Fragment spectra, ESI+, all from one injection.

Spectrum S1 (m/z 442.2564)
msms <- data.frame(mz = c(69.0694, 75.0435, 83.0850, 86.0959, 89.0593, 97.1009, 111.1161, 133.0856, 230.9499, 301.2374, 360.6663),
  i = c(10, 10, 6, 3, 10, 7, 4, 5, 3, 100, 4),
  annotation = c("C5H9+", "C3H7O2+", "C6H11+", NA, "C4H9O2+", "C7H13+", "C8H15+", "C6H13O3+", NA, "C17H33O4+", NA))
Interpretation: Ion formula C19H41NO8P+; adduct and structure open. Likely class: Glycerophospholipids. Confidence 0.93. RT 8.6 min.

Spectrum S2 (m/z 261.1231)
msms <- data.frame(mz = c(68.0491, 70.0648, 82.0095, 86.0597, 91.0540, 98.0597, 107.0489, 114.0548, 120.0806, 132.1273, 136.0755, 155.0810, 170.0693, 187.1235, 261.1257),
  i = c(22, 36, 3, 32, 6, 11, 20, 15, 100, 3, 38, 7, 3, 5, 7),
  annotation = c("C4H6N+", "C4H8N+", NA, "C4H8NO+", "C7H7+", "C5H8NO+", "C7H7O+", "C5H8NO2+", "C8H10N+", NA, "C8H10NO+", "C7H11N2O2+", NA, "C12H15N2+ (C2H2O3 lost)", "C14H17N2O3+ (precursor)"))
Interpretation: Ion formula C14H17N2O3+; adduct and structure open. Likely class: Carboxylic acids and derivatives. Confidence 1.00. RT 8.8 min.

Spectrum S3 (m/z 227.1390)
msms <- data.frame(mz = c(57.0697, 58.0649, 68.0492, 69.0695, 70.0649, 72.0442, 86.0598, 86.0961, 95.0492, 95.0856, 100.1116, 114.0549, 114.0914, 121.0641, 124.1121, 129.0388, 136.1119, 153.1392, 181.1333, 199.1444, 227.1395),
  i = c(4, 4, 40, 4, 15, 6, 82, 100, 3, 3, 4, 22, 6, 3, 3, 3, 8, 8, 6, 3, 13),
  annotation = c(NA, "C3H8N+", "C4H6N+", "C5H9+", "C4H8N+", "C3H6NO+", "C4H8NO+", "C5H12N+", NA, NA, NA, "C5H8NO2+", "C6H12NO+", NA, "C8H14N+", NA, "C9H14N+ (C2H5NO3 lost)", "C9H17N2+ (C2H2O3 lost)", "C10H17N2O+ (CH2O2 lost)", "C10H19N2O2+ (CO lost)", "C11H19N2O3+ (precursor)"))
Interpretation: Tentative: cyclo(L-Leu-L-4-Hyp) (C11H18N2O3, [M+H]+), CC(C)CC1NC(=O)C2CC(O)CN2C1=O, or a close isomer. (Carboxylic acids and derivatives). RT 8.6 min.

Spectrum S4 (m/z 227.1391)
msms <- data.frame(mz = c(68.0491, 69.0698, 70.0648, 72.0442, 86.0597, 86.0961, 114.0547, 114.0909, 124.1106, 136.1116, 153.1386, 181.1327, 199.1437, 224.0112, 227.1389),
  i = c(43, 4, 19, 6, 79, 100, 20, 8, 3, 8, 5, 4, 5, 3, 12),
  annotation = c("C4H6N+", NA, NA, NA, "C4H8NO+", "C5H12N+", "C5H8NO2+", "C6H12NO+", NA, "C9H14N+ (C2H5NO3 lost)", "C9H17N2+ (C2H2O3 lost)", "C10H17N2O+ (CH2O2 lost)", "C10H19N2O2+ (CO lost)", NA, "C11H19N2O3+ (precursor)"))
Interpretation: Neutral formula C11H18N2O3 ([M+H]+); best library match cyclo(L-Leu-L-4-Hyp), SMILES CC(C)CC1NC(=O)C2CC(O)CN2C1=O. Stereochemistry is not determined. Compound class: Organic acids and derivatives > Carboxylic acids and derivatives. RT 8.5 min.

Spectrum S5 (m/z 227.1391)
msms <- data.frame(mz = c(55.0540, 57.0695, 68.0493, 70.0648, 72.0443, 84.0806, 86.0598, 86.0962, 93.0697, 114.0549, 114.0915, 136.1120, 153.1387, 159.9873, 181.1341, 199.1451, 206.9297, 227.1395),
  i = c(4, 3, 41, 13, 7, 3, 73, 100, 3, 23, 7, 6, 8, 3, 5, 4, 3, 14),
  annotation = c(NA, NA, "C4H6N+", NA, NA, NA, "C4H8NO+", "C5H12N+", NA, "C5H8NO2+", "C6H12NO+", "C9H14N+ (C2H5NO3 lost)", "C9H17N2+ (C2H2O3 lost)", NA, "C10H17N2O+ (CH2O2 lost)", NA, NA, "C11H19N2O3+ (precursor)"))
Interpretation: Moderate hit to cyclo(L-Leu-L-4-Hyp), CC(C)CC1NC(=O)C2CC(O)CN2C1=O; C11H18N2O3 as [M+H]+. The formula is firmer than the structure. (Carboxylic acids and derivatives). RT 8.3 min.

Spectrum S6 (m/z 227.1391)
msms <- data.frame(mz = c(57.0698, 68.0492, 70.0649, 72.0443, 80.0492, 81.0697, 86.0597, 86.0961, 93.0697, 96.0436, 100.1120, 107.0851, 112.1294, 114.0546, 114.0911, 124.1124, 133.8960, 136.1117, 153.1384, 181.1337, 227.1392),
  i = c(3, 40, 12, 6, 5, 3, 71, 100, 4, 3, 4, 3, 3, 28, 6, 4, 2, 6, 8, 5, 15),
  annotation = c(NA, "C4H6N+", "C4H8N+", "C3H6NO+", "C5H6N+", "C6H9+", "C4H8NO+", "C5H12N+", "C7H9+", "C5H6NO+", NA, "C8H11+", NA, "C5H8NO2+", "C6H12NO+", "C8H14N+", NA, "C9H14N+ (C2H5NO3 lost)", "C9H17N2+ (C2H2O3 lost)", "C10H17N2O+ (CH2O2 lost)", "C11H19N2O3+ (precursor)"))
Interpretation: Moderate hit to cyclo(L-Leu-L-4-Hyp), O=C1NC(CC(C)C)C(=O)N2CC(O)CC12; C11H18N2O3 as [M+H]+. The formula is firmer than the structure. Class: Organic acids and derivatives / Carboxylic acids and derivatives. RT 8.4 min.

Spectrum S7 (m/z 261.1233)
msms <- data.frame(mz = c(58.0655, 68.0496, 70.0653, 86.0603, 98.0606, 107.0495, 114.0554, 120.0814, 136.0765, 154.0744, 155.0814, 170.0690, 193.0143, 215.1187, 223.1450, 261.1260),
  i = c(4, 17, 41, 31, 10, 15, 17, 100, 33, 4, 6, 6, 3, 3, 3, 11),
  annotation = c(NA, "C4H6N+", "C4H8N+", "C4H8NO+", "C5H8NO+", "C7H7O+", "C5H8NO2+", "C8H10N+", NA, NA, "C7H11N2O2+", NA, NA, NA, NA, NA))
Interpretation: Likely formula C14H16N2O3 ([M+H]+, ion C14H17N2O3+). Likely class: Carboxylic acids and derivatives. Confidence 0.94. RT 8.7 min.
Candidates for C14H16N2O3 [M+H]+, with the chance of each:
  cyclo(Phe-4-Hyp), O=C1C(Cc2ccccc2)N=C(O)C2CC(O)CN12, p=0.30
  cyclo(tyrosyl-prolyl), O=C1NC(Cc2ccc(O)cc2)C(=O)N2CCCC12, p=0.27
  cyclo(-L-Phe-D-6-Hyp), O=C1C(Cc2ccccc2)N=C(O)C2(O)CCCN12, p=0.09
  O=C1NC(Cc2ccccc2)C(=O)N2CCC(O)C12, p=0.03
  other, p=0.31

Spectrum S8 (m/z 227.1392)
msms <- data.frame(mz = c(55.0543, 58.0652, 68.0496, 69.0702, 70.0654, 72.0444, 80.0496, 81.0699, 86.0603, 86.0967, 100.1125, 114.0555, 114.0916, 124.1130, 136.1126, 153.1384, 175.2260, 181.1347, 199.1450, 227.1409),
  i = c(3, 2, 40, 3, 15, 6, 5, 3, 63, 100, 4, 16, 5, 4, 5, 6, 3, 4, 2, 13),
  annotation = c(NA, "C3H8N+", "C4H6N+", "C5H9+", "C4H8N+", "C3H6NO+", "C5H6N+", "C6H9+", "C4H8NO+", "C5H12N+", NA, "C5H8NO2+", "C6H12NO+", NA, "C9H14N+ (C2H5NO3 lost)", "C9H17N2+ (C2H2O3 lost)", NA, NA, NA, "C11H19N2O3+ (precursor)"))
Interpretation: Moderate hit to cyclo(L-Leu-L-4-Hyp), C12CC(O)CN1C(=O)C(CC(C)C)NC2=O; C11H18N2O3 as [M+H]+. The formula is firmer than the structure. Belongs to Organic acids and derivatives / Carboxylic acids and derivatives. RT 8.7 min.

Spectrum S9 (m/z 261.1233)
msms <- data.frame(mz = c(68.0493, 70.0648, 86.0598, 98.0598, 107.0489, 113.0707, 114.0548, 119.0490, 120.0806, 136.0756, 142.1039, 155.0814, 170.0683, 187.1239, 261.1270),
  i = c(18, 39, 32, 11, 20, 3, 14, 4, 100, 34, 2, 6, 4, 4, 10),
  annotation = c("C4H6N+", "C4H8N+", "C4H8NO+", "C5H8NO+", "C7H7O+", NA, "C5H8NO2+", "C8H7O+", "C8H10N+", "C8H10NO+", NA, "C7H11N2O2+", NA, NA, NA))
Interpretation: Ion formula C14H17N2O3+; adduct and structure open. Likely class: Carboxylic acids and derivatives. Confidence 1.00. RT 8.5 min.

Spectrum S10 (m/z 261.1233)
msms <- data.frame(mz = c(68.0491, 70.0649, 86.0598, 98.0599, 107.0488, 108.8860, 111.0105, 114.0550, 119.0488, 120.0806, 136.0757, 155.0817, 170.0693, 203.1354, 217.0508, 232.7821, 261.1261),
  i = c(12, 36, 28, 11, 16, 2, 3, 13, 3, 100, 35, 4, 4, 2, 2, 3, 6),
  annotation = c("C4H6N+", "C4H8N+", "C4H8NO+", "C5H8NO+", "C7H7O+", NA, NA, "C5H8NO2+", NA, "C8H10N+", "C8H10NO+", "C7H11N2O2+", NA, NA, NA, NA, NA))
Interpretation: Ion formula C14H17N2O3+; adduct and structure open. Likely class: Carboxylic acids and derivatives. Confidence 1.00. RT 8.4 min.

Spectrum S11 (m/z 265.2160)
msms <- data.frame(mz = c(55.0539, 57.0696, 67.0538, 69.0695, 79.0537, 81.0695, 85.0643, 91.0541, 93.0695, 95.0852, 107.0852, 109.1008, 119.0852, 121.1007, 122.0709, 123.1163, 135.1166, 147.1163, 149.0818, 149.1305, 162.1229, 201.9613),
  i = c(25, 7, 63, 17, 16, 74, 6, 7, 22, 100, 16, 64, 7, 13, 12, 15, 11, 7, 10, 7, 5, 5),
  annotation = c("C4H7+", "C4H9+", "C5H7+", "C5H9+", "C6H7+", "C6H9+", "C5H9O+", "C7H7+", "C7H9+", "C7H11+", "C8H11+", "C8H13+", "C9H11+", "C9H13+", NA, "C9H15+", "C10H15+", "C11H15+", NA, NA, NA, NA))
Interpretation: Ion formula C17H29O2+; adduct and structure open. Likely class: Fatty Acyls. Confidence 1.00. RT 8.3 min.

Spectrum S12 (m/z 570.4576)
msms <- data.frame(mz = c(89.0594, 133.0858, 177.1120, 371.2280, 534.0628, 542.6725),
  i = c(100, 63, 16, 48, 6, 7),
  annotation = c("C4H9O2+", "C6H13O3+", "C8H17O4+", "C16H35O9+", NA, NA))
Interpretation: Likely formula C29H60O9 ([M+NH4]+, ion C29H64NO9+). Likely class: Organooxygen compounds. Confidence 0.95. RT 8.7 min.
Candidates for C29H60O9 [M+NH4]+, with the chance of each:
  CCCCCCCCCCCC(C)OCCOCCOCCOCCOCCOCCOCCOCCO, p=0.26
  CCCCCCCCCCCCCOCCOCCOCCOCCOCCOCCOCCOCCO, p=0.14
  CCCCCCCCCCC(CC)OCCOCCOCCOCCOCCOCCOCCOCCO (in silico), p=0.04
  CCCCCCC(CCCCCC)OCCOCCOCCOCCOCCOCCOCCOCCO (in silico), p=0.03
  other, p=0.53

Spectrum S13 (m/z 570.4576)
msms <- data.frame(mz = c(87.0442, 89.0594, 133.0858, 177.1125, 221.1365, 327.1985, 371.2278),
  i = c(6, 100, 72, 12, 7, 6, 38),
  annotation = c("C4H7O2+", "C4H9O2+", "C6H13O3+", "C8H17O4+", NA, NA, "C16H35O9+"))
Interpretation: Likely formula C29H60O9 ([M+NH4]+, ion C29H64NO9+). Likely class: Organooxygen compounds. Confidence 0.96. RT 8.8 min.
Candidates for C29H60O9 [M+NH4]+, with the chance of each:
  CCCCCCCCCCCC(C)OCCOCCOCCOCCOCCOCCOCCOCCO, p=0.26
  CCCCCCCCCCCCCOCCOCCOCCOCCOCCOCCOCCOCCO, p=0.14
  CCCCCCCCCCC(CC)OCCOCCOCCOCCOCCOCCOCCOCCO (in silico), p=0.04
  CCCCCCC(CCCCCC)OCCOCCOCCOCCOCCOCCOCCOCCO (in silico), p=0.03
  other, p=0.53

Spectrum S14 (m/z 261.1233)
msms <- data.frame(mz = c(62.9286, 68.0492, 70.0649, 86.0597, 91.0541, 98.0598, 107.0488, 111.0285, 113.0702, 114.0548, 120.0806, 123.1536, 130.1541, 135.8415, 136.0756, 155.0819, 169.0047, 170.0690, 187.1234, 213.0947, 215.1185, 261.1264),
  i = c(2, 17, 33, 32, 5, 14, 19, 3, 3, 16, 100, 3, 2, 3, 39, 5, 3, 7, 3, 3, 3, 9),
  annotation = c(NA, "C4H6N+", "C4H8N+", "C4H8NO+", "C7H7+", "C5H8NO+", "C7H7O+", NA, NA, "C5H8NO2+", "C8H10N+", NA, NA, NA, "C8H10NO+", "C7H11N2O2+", NA, NA, NA, NA, NA, NA))
Interpretation: Ion formula C14H17N2O3+; adduct and structure open. Likely class: Carboxylic acids and derivatives. Confidence 1.00. RT 8.7 min.

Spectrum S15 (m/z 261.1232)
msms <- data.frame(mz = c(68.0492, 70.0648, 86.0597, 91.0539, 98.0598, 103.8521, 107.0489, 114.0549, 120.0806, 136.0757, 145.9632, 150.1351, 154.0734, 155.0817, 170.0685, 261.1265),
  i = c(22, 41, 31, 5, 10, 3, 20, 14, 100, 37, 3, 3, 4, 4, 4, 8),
  annotation = c("C4H6N+", "C4H8N+", "C4H8NO+", "C7H7+", "C5H8NO+", NA, "C7H7O+", "C5H8NO2+", "C8H10N+", "C8H10NO+", NA, NA, NA, "C7H11N2O2+", NA, NA))
Interpretation: Likely formula C14H16N2O3 ([M+H]+, ion C14H17N2O3+). Likely class: Carboxylic acids and derivatives. Confidence 0.94. RT 8.6 min.
Candidates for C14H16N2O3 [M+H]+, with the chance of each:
  cyclo(Phe-4-Hyp), O=C1C(Cc2ccccc2)N=C(O)C2CC(O)CN12, p=0.30
  cyclo(tyrosyl-prolyl), O=C1NC(Cc2ccc(O)cc2)C(=O)N2CCCC12, p=0.27
  cyclo(-L-Phe-D-6-Hyp), O=C1C(Cc2ccccc2)N=C(O)C2(O)CCCN12, p=0.09
  O=C1NC(Cc2ccccc2)C(=O)N2CCC(O)C12, p=0.03
  other, p=0.31

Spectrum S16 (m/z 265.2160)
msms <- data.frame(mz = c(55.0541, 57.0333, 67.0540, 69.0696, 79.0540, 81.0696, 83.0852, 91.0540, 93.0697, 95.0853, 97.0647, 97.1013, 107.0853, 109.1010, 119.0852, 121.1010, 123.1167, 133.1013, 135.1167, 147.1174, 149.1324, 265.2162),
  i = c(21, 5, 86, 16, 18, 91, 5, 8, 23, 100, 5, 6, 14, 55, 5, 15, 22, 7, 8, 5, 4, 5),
  annotation = c("C4H7+", "C3H5O+", "C5H7+", "C5H9+", "C6H7+", "C6H9+", "C6H11+", "C7H7+", "C7H9+", "C7H11+", "C6H9O+", "C7H13+", "C8H11+", "C8H13+", "C9H11+", "C9H13+", "C9H15+", "C10H13+", "C10H15+", "C11H15+", "C11H17+", "C17H29O2+ (precursor)"))
Interpretation: Ion formula C17H29O2+; adduct and structure open. Likely class: Fatty Acyls. Confidence 1.00. RT 8.4 min.

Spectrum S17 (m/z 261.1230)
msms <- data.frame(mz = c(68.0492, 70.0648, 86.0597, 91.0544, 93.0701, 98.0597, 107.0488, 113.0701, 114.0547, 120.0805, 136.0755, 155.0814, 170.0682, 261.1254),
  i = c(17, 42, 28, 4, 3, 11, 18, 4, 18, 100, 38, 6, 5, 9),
  annotation = c("C4H6N+", "C4H8N+", "C4H8NO+", NA, NA, "C5H8NO+", "C7H7O+", NA, "C5H8NO2+", "C8H10N+", "C8H10NO+", "C7H11N2O2+", NA, "C14H17N2O3+ (precursor)"))
Interpretation: Likely formula C14H16N2O3 ([M+H]+, ion C14H17N2O3+). Likely class: Carboxylic acids and derivatives. Confidence 0.94. RT 8.3 min.
Candidates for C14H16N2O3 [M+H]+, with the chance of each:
  cyclo(Phe-4-Hyp), O=C1C(Cc2ccccc2)N=C(O)C2CC(O)CN12, p=0.30
  cyclo(tyrosyl-prolyl), O=C1NC(Cc2ccc(O)cc2)C(=O)N2CCCC12, p=0.27
  cyclo(-L-Phe-D-6-Hyp), O=C1C(Cc2ccccc2)N=C(O)C2(O)CCCN12, p=0.09
  O=C1NC(Cc2ccccc2)C(=O)N2CCC(O)C12, p=0.03
  other, p=0.31

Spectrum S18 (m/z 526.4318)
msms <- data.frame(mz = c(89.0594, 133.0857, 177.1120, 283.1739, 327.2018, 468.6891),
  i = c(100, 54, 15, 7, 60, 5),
  annotation = c(NA, NA, NA, "C12H27O7+", "C14H31O8+", NA))
Interpretation: Likely formula C27H56O8 ([M+NH4]+, ion C27H60NO8+). Likely class: Organooxygen compounds. Confidence 0.99. RT 8.8 min.
Candidates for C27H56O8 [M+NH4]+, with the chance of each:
  CCCCCCCCCCCCCOCCOCCOCCOCCOCCOCCOCCO, p=0.19
  CCCCCCCCCCCC(C)OCCOCCOCCOCCOCCOCCOCCO (in silico), p=0.10
  other, p=0.71

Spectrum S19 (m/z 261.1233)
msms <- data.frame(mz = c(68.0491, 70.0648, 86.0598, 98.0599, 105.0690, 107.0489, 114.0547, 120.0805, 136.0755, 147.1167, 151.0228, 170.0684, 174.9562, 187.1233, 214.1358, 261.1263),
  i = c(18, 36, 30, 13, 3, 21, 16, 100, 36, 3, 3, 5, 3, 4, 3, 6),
  annotation = c("C4H6N+", "C4H8N+", "C4H8NO+", "C5H8NO+", NA, "C7H7O+", "C5H8NO2+", "C8H10N+", "C8H10NO+", NA, NA, NA, NA, "C12H15N2+ (C2H2O3 lost)", NA, NA))
Interpretation: Ion formula C14H17N2O3+; adduct and structure open. Likely class: Carboxylic acids and derivatives. Confidence 1.00. RT 8.5 min.

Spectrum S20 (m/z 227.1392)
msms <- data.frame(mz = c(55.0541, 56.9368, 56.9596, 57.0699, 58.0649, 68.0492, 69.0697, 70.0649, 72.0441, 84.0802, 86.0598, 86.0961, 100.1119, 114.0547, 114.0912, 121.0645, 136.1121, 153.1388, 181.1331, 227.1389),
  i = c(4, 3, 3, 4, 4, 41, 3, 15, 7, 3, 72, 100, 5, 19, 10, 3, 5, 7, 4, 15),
  annotation = c(NA, NA, NA, NA, "C3H8N+", "C4H6N+", "C5H9+", "C4H8N+", "C3H6NO+", NA, "C4H8NO+", "C5H12N+", NA, "C5H8NO2+", "C6H12NO+", NA, "C9H14N+ (C2H5NO3 lost)", "C9H17N2+ (C2H2O3 lost)", "C10H17N2O+ (CH2O2 lost)", "C11H19N2O3+ (precursor)"))
Interpretation: Tentative: cyclo(L-Leu-L-4-Hyp) (C11H18N2O3, [M+H]+), CC(C)CC1NC(=O)C2CC(O)CN2C1=O, or a close isomer. (Organic acids and derivatives > Carboxylic acids and derivatives). RT 8.7 min.

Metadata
Organism: Amycolatopsis japonicum
Acquired on: Orbitrap ID-X
Preparation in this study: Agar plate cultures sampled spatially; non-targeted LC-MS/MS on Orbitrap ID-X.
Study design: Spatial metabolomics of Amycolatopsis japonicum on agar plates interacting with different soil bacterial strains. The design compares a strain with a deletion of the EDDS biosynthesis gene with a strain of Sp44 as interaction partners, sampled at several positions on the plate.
Setting: agar plate
Title: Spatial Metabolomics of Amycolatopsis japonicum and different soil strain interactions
